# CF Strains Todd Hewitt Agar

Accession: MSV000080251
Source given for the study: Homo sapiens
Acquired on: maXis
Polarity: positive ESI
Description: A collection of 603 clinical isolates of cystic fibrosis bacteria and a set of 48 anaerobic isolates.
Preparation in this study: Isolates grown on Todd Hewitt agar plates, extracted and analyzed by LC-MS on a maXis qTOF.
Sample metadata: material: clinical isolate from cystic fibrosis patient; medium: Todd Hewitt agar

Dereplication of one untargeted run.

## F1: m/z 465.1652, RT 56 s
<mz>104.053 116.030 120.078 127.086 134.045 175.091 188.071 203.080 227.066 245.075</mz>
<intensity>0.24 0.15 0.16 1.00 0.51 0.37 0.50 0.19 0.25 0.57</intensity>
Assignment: Likely formula C17H28N4O9S ([M+H]+, ion C17H29N4O9S+). Class: Polypeptides.
Ranked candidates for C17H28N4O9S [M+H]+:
  CSCCC(NC(=O)C(C)N)C(=O)NC(CCC(=O)O)C(=O)NC(CC(=O)O)C(=O)O (in silico) 22%
  other 78%
Annotated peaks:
  104.053 C4H10NS+
  127.086 C6H11N2O+
  134.045 C4H8NO4+
  175.091 C7H15N2OS+
  188.071 C11H10NO2+
  203.080 C11H11N2O2+
  227.066 C9H11N2O5+

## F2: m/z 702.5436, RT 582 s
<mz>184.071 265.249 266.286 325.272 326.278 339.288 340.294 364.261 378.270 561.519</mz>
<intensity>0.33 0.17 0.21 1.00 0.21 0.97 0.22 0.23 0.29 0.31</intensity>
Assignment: Composition C39H77NO7P+; not identified further. Class: Glycerophospholipids.
Annotated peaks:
  325.272 C20H37O3+
  339.288 C21H39O3+
  561.519 C37H69O3+ loss of C2H8NO4P

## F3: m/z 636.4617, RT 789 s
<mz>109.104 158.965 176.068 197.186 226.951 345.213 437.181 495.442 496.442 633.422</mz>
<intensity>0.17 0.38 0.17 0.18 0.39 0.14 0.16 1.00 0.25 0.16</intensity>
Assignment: Level 3: PE 28:0 | C33H66NO8P | [M+H]+.
Annotated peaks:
  495.442 C31H59O4+ loss of C2H8NO4P
